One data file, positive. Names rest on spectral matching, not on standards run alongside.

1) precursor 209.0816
91.0548 = 104 = C7H7+ benzyl/tropylium
119.0491 = 226 = C8H7O+ (C3H6O3 lost)
120.0564 = 141 = C8H8O+•
132.0570 = 402 = C9H8O+•
133.0284 = 268 = C8H5O2+ (C3H8O2 lost)
147.0444 = 195 = C9H7O2+ coumaroyl acylium
148.0519 = 691 = C9H8O2+•
160.0514 = 111 = C10H8O2+•
163.0757 = 1000 = C10H11O2+ (CH2O2 lost)
191.0705 = 673 = C11H11O3+ (H2O lost)
C11H12O4, seen as [M+H]+. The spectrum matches 3,4-Dimethoxycinnamic acid, COc1ccc(C=CC(=O)O)cc1OC (MSI level 2). Belongs to Cinnamic acids and derivatives. It comes off at 3.7 min.

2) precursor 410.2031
85.0287 = 118 = C4H5O2+
97.0283 = 85 = C5H5O2+
99.0443 = 129 = C5H7O2+
103.0392 = 394 = C4H7O3+
109.0285 = 74 = C6H5O2+
127.0391 = 1000 = C6H7O3+
145.0499 = 616 = C6H9O4+
163.0611 = 160 = C6H11O5+
305.0913 = 345
347.1013 = 93
Likely formula C17H28O10 ([M+NH4]+, ion C17H32NO10+). Estimated probability 0.95. It comes off at 3.7 min.
Ranked candidates for C17H28O10 [M+NH4]+: C=C(C)CCOC1OC(COC(=O)CC(C)(O)CC(=O)O)C(O)C(O)C1O (in silico) (17%) | something else (83%)

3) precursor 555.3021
109.1017 = 332 = C8H13+
121.1016 = 433 = C9H13+
127.0390 = 281 = C6H7O3+
135.1169 = 770 = C10H15+
149.1319 = 305 = C11H17+
217.1955 = 662 = C16H25+
235.2053 = 757 = C16H27O+
253.2159 = 1000 = C16H29O2+
271.2269 = 861 = C16H31O3+
289.2383 = 439 = C16H33O4+
Likely formula C25H46O13 ([M+H]+, ion C25H47O13+). Estimated probability 0.96. It comes off at 3.9 min.

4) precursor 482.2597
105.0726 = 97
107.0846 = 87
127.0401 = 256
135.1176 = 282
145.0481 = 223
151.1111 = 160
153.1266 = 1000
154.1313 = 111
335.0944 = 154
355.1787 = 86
Unassigned. It comes off at 3.9 min.

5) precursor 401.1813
85.0290 = 208 = C4H5O2+
93.0710 = 262
107.0856 = 857 = C8H11+
127.0382 = 349 = C6H7O3+
135.1165 = 1000 = C10H15+
145.0986 = 263
153.1292 = 349
163.1118 = 233 = C11H15O+
261.1490 = 504 = C16H21O3+
347.1501 = 224 = C19H23O6+ (3 H2O lost)
Ion formula C19H29O9+; adduct and structure open. Estimated probability 0.98. It comes off at 4.0 min.

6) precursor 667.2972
337.1183 = 1000 = C19H17N2O4+
338.1248 = 562 = C16H20NO7+
339.1312 = 262 = C14H19N4O6+
369.1451 = 318 = C20H21N2O5+
370.1491 = 161 = C17H24NO8+
452.2188 = 249 = C25H30N3O5+
478.1968 = 552 = C26H28N3O6+
479.2005 = 157
510.2231 = 438 = C27H32N3O7+
622.0289 = 256
Likely formula C34H42N4O10 ([M+H]+, ion C34H43N4O10+). Class: Tetrapyrroles and derivatives. Estimated probability 0.95. It comes off at 4.1 min.
Ranked candidates for C34H42N4O10 [M+H]+: COC(=O)C1C(=O)c2c([nH]c(CC3NC(=O)C(C)=C3CCO)c2C)C1c1[nH]c(CC2NC(=O)C(C(O)CO)=C2C)c(C)c1CCC(=O)O (in silico) (16%) | something else (84%)

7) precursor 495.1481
135.0445 = 41 = C8H7O2+
189.0533 = 46 = C9H10NaO3+
267.0837 = 50 = C11H16NaO6+
329.0845 = 216 = C12H18NaO9+
330.0884 = 29
351.1060 = 89 = C15H20NaO8+
433.1474 = 201 = C20H26NaO9+ (CH2O3 lost)
434.1524 = 57
435.1272 = 113 = C19H24NaO10+ (C2H4O2 lost)
495.1478 = 1000 = precursor
Likely formula C21H28O12 ([M+Na]+, ion C21H28NaO12+). Class: Saccharolipids. Estimated probability 0.99. It comes off at 4.2 min.

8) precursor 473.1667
85.0291 = 125 = C4H5O2+
97.0283 = 195 = C5H5O2+
99.0442 = 164 = C5H7O2+
103.0392 = 412 = C4H7O3+
127.0393 = 1000 = C6H7O3+
135.0443 = 172 = C8H7O2+
145.0493 = 565 = C6H9O4+
167.0707 = 154 = C9H11O3+
177.0547 = 290 = C10H9O3+
243.0654 = 279 = C14H11O4+
Likely formula C21H28O12 ([M+H]+, ion C21H29O12+). Class: Saccharolipids. Estimated probability 0.94. It comes off at 4.2 min.

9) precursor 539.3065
109.1012 = 236 = C8H13+
123.1163 = 231 = C9H15+
127.0395 = 222 = C6H7O3+
135.1168 = 328 = C10H15+
137.1324 = 209 = C10H17+
149.1317 = 258 = C11H17+
219.2115 = 351 = C16H27+
237.2220 = 1000 = C16H29O+
255.2321 = 802 = C16H31O2+
499.2539 = 257
Likely formula C25H46O12 ([M+H]+, ion C25H47O12+). Estimated probability 0.93. It comes off at 4.2 min.

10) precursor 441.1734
153.1270 = 28
193.1205 = 44 = C10H18NaO2+
245.0636 = 52 = C8H14NaO7+
289.0537 = 139 = C9H14NaO9+
355.1734 = 213 = C16H28NaO7+ (C3H2O3 lost)
356.1774 = 36
389.1479 = 32
397.1837 = 824 = C18H30NaO8+ (CO2 lost)
398.1878 = 176
441.1736 = 1000 = precursor
Likely formula C19H30O10 ([M+Na]+, ion C19H30NaO10+). Estimated probability 0.92. It comes off at 4.3 min.

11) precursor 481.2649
95.0856 = 404 = C7H11+
109.1013 = 592 = C8H13+
123.1170 = 652 = C9H15+
127.0388 = 248 = C6H7O3+
177.1642 = 471 = C13H21+
179.1793 = 571 = C13H23+
195.1744 = 322 = C13H23O+
197.1904 = 1000 = C13H25O+
213.1852 = 658 = C13H25O2+
215.2006 = 212 = C13H27O2+
Ion formula C22H41O11+; adduct and structure open. Estimated probability 0.96. It comes off at 4.3 min.

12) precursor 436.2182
81.0695 = 33
93.0699 = 34
107.0852 = 48 = C8H11+
135.1168 = 236 = C10H15+
153.1279 = 1000 = C10H17O+
154.1311 = 113
355.1741 = 49
371.1391 = 31
389.1485 = 102
397.1841 = 179
Likely formula C19H30O10 ([M+NH4]+, ion C19H34NO10+). Estimated probability 0.90. It comes off at 4.3 min.

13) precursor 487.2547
105.0709 = 180 = C8H9+
119.0847 = 497 = C9H11+
127.1125 = 198 = C8H15O+
133.1033 = 262
135.1169 = 1000 = C10H15+
147.1163 = 195 = C11H15+
149.1322 = 232 = C11H17+
203.1807 = 788
221.1899 = 998 = C15H25O+
222.1943 = 254
Ion formula C24H39O10+; adduct and structure open. Estimated probability 0.99. It comes off at 4.7 min.

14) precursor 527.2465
245.0637 = 105 = C8H14NaO7+
279.1930 = 141 = C15H28NaO3+
289.0537 = 294 = C9H14NaO9+
441.2464 = 199 = C21H38NaO8+ (C3H2O3 lost)
465.2452 = 120 = C23H38NaO8+ (CH2O3 lost)
483.2558 = 544 = C23H40NaO9+ (CO2 lost)
484.2594 = 193
509.2351 = 226 = C24H38NaO10+ (H2O lost)
525.3033 = 405
527.2477 = 1000 = precursor
Likely formula C24H40O11 ([M+Na]+, ion C24H40NaO11+). Class: Prenol lipids. Estimated probability 0.93. It comes off at 4.7 min.

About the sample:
Source given for the study: food metagenome
Acquired on: maXis
Extract: ethanol-water
Material: food
Method: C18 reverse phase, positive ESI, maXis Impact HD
Data set: GFOP - Food - Plate1-26;28
